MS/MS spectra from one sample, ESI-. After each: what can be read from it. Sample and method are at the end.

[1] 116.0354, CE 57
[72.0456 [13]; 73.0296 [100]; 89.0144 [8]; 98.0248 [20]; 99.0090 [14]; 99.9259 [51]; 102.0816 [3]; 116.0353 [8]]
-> Ion formula C4H6NO3-; adduct and structure open. It comes off at 220 s.
Peak formulas, by exact mass: 116.0353 = precursor; 99.0090 = C4H3O3- (loss of NH3); 98.0248 = C4H4NO2- (loss of H2O); 73.0296 = C3H5O2- (loss of HNCO); 72.0456 = C3H6NO- (loss of CO2)

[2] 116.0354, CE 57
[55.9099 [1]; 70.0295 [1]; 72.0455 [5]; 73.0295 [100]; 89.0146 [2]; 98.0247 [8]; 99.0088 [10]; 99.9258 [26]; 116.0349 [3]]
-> Ion formula C4H6NO3-; adduct and structure open. It comes off at 231 s.
Peak formulas, by exact mass: 116.0349 = precursor; 99.0088 = C4H3O3- (loss of NH3); 98.0247 = C4H4NO2- (loss of H2O); 73.0295 = C3H5O2- (loss of HNCO); 72.0455 = C3H6NO- (loss of CO2)

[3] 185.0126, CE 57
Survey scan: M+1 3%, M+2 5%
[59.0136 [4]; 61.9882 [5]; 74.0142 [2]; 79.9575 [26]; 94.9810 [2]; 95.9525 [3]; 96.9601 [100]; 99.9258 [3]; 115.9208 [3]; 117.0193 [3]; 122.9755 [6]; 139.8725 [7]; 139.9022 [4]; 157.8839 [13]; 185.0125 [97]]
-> Ion C4H9O6S-, likely [M-H]- of C4H10O6S; structure open. Class: Organic sulfuric acids and derivatives. It comes off at 233 s.
Possible structures for C4H10O6S [M-H]- (probability): 2-(2-hydroxyethoxy)ethyl hydrogen sulfate, O=S(=O)(O)OCCOCCO (in silico) 20%; other 80%
Peak formulas, by exact mass: 185.0125 = precursor; 122.9755 = C2H3O4S- (loss of C2H6O2); 96.9601 = HO4S- (loss of C4H8O2)

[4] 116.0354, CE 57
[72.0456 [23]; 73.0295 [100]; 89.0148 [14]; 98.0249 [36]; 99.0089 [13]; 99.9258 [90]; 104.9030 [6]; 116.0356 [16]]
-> Ion formula C4H6NO3-; adduct and structure open. It comes off at 241 s.
Peak formulas, by exact mass: 116.0356 = precursor; 99.0089 = C4H3O3- (loss of NH3); 98.0249 = C4H4NO2- (loss of H2O); 73.0295 = C3H5O2- (loss of HNCO); 72.0456 = C3H6NO- (loss of CO2)

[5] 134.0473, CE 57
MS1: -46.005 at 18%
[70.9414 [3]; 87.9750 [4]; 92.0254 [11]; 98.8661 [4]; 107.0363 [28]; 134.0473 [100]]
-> Ion formula C5H4N5-; adduct and structure open. It comes off at 268 s.
Peak formulas, by exact mass: 134.0473 = precursor; 107.0363 = C4H3N4- (loss of HCN); 92.0254 = C4H2N3- (loss of CH2N2)

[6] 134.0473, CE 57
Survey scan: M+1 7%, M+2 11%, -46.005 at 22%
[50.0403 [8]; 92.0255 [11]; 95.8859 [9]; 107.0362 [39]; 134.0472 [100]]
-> Ion formula C5H4N5-; adduct and structure open. It comes off at 278 s.
Peak formulas, by exact mass: 134.0472 = precursor; 107.0362 = C4H3N4- (loss of HCN); 92.0255 = C4H2N3- (loss of CH2N2)

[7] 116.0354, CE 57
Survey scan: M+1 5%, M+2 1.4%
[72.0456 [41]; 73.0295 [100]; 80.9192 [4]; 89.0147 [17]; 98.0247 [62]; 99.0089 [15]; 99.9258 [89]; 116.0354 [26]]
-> Ion formula C4H6NO3-; adduct and structure open. It comes off at 300 s.
Peak formulas, by exact mass: 116.0354 = precursor; 99.0089 = C4H3O3- (loss of NH3); 98.0247 = C4H4NO2- (loss of H2O); 73.0295 = C3H5O2- (loss of HNCO); 72.0456 = C3H6NO- (loss of CO2)

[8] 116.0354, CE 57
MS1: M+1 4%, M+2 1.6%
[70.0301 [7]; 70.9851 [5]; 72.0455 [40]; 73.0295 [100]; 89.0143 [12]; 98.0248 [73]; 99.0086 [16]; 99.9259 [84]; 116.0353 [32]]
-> Ion formula C4H6NO3-; adduct and structure open. It comes off at 305 s.
Peak formulas, by exact mass: 116.0353 = precursor; 99.0086 = C4H3O3- (loss of NH3); 98.0248 = C4H4NO2- (loss of H2O); 73.0295 = C3H5O2- (loss of HNCO); 72.0455 = C3H6NO- (loss of CO2); 70.0301 = C3H4NO- (loss of CH2O2)

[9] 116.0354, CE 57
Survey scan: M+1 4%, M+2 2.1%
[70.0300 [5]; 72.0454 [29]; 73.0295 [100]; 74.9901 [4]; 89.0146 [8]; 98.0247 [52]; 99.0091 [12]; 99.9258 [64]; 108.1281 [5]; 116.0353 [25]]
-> Ion formula C4H6NO3-; adduct and structure open. It comes off at 311 s.
Peak formulas, by exact mass: 116.0353 = precursor; 99.0091 = C4H3O3- (loss of NH3); 98.0247 = C4H4NO2- (loss of H2O); 73.0295 = C3H5O2- (loss of HNCO); 72.0454 = C3H6NO- (loss of CO2); 70.0300 = C3H4NO- (loss of CH2O2)

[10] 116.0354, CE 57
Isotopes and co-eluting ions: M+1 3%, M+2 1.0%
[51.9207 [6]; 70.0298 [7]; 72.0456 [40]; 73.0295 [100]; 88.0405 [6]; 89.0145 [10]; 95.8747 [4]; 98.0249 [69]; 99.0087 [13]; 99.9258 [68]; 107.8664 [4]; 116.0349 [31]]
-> Ion formula C4H6NO3-; adduct and structure open. It comes off at 316 s.
Peak formulas, by exact mass: 116.0349 = precursor; 99.0087 = C4H3O3- (loss of NH3); 98.0249 = C4H4NO2- (loss of H2O); 88.0405 = C3H6NO2- (loss of CO); 73.0295 = C3H5O2- (loss of HNCO); 72.0456 = C3H6NO- (loss of CO2); 70.0298 = C3H4NO- (loss of CH2O2)

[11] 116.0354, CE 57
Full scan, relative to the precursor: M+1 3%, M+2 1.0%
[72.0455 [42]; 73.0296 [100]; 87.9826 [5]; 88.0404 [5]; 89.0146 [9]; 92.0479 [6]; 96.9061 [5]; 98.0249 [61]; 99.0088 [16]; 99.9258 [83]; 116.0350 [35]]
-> Ion formula C4H6NO3-; adduct and structure open. It comes off at 320 s.
Peak formulas, by exact mass: 116.0350 = precursor; 99.0088 = C4H3O3- (loss of NH3); 98.0249 = C4H4NO2- (loss of H2O); 88.0404 = C3H6NO2- (loss of CO); 73.0296 = C3H5O2- (loss of HNCO); 72.0455 = C3H6NO- (loss of CO2)

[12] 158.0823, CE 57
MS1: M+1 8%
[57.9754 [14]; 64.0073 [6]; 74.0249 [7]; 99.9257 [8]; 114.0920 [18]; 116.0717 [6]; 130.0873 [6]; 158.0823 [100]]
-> Ion C7H12NO3-, likely [M-H]- of C7H13NO3; structure open. Class: Carboxylic acids and derivatives. It comes off at 321 s.
Possible structures for C7H13NO3 [M-H]- (probability): 2-methylbutyrylglycine, CCC(C)C(=O)NCC(=O)O 22%; 3-amino-5-methyl-2-oxohexanoic acid, CC(C)CC(N)C(=O)C(=O)O 10%; 2-formamido-3-methylpentanoic acid, CCC(C)C(NC=O)C(=O)O 9%; 2-formamido-4-methylpentanoic acid, CC(C)CC(NC=O)C(=O)O 8%; other 51%
Peak formulas, by exact mass: 158.0823 = precursor; 130.0873 = C6H12NO2- (loss of CO); 116.0717 = C5H10NO2- (loss of C2H2O); 114.0920 = C6H12NO- (loss of CO2); 74.0249 = C2H4NO2- (loss of C5H8O)

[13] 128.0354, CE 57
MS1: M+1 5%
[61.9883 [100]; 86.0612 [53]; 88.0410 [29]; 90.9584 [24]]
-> Ion formula C5H6NO3-; adduct and structure open. It comes off at 322 s.

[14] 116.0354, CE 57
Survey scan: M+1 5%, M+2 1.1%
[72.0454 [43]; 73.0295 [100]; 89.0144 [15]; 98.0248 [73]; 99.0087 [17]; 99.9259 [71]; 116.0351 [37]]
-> Ion formula C4H6NO3-; adduct and structure open. It comes off at 325 s.
Peak formulas, by exact mass: 116.0351 = precursor; 99.0087 = C4H3O3- (loss of NH3); 98.0248 = C4H4NO2- (loss of H2O); 73.0295 = C3H5O2- (loss of HNCO); 72.0454 = C3H6NO- (loss of CO2)

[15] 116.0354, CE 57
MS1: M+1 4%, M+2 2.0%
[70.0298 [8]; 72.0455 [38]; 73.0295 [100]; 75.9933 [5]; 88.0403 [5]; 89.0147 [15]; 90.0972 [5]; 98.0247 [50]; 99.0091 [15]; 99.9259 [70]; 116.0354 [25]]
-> Ion formula C4H6NO3-; adduct and structure open. It comes off at 330 s.
Peak formulas, by exact mass: 116.0354 = precursor; 99.0091 = C4H3O3- (loss of NH3); 98.0247 = C4H4NO2- (loss of H2O); 88.0403 = C3H6NO2- (loss of CO); 73.0295 = C3H5O2- (loss of HNCO); 72.0455 = C3H6NO- (loss of CO2); 70.0298 = C3H4NO- (loss of CH2O2)

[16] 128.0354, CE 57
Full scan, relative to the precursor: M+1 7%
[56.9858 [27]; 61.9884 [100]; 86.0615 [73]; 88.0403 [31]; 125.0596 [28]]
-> Ion formula C5H6NO3-; adduct and structure open. It comes off at 331 s.

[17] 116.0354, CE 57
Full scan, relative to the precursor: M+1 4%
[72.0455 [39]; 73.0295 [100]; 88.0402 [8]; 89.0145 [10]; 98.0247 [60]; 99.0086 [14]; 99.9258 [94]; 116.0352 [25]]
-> Ion formula C4H6NO3-; adduct and structure open. It comes off at 335 s.
Peak formulas, by exact mass: 116.0352 = precursor; 99.0086 = C4H3O3- (loss of NH3); 98.0247 = C4H4NO2- (loss of H2O); 88.0402 = C3H6NO2- (loss of CO); 73.0295 = C3H5O2- (loss of HNCO); 72.0455 = C3H6NO- (loss of CO2)

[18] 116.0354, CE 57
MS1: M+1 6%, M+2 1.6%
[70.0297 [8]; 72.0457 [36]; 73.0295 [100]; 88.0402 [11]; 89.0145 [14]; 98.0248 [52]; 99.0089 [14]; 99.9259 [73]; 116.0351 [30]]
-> Ion formula C4H6NO3-; adduct and structure open. It comes off at 340 s.
Peak formulas, by exact mass: 116.0351 = precursor; 99.0089 = C4H3O3- (loss of NH3); 98.0248 = C4H4NO2- (loss of H2O); 88.0402 = C3H6NO2- (loss of CO); 73.0295 = C3H5O2- (loss of HNCO); 72.0457 = C3H6NO- (loss of CO2); 70.0297 = C3H4NO- (loss of CH2O2)

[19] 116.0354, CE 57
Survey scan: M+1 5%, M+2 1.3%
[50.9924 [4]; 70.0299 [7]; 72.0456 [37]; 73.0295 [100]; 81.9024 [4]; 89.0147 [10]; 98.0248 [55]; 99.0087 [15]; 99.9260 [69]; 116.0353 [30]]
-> Ion formula C4H6NO3-; adduct and structure open. It comes off at 345 s.
Peak formulas, by exact mass: 116.0353 = precursor; 99.0087 = C4H3O3- (loss of NH3); 98.0248 = C4H4NO2- (loss of H2O); 73.0295 = C3H5O2- (loss of HNCO); 72.0456 = C3H6NO- (loss of CO2); 70.0299 = C3H4NO- (loss of CH2O2)

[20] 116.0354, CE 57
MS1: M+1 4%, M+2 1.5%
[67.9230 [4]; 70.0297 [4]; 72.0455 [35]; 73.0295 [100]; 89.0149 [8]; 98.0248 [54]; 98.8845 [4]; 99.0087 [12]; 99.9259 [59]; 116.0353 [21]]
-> Ion formula C4H6NO3-; adduct and structure open. It comes off at 351 s.
Peak formulas, by exact mass: 116.0353 = precursor; 99.0087 = C4H3O3- (loss of NH3); 98.0248 = C4H4NO2- (loss of H2O); 73.0295 = C3H5O2- (loss of HNCO); 72.0455 = C3H6NO- (loss of CO2); 70.0297 = C3H4NO- (loss of CH2O2)

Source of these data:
Species named by the depositors: Eggerthella lenta
Instrument: Thermo Q Exactive HF hybrid Orbitrap
This injection: chromatography: HILIC; ACQUITY UPLC BEH Amide (150 x 2.1mm,1.7um); time: 44; strain: c; time point: TP3; sample: R_c_TP3i_3; material: Bacterial culture supernatant
Project: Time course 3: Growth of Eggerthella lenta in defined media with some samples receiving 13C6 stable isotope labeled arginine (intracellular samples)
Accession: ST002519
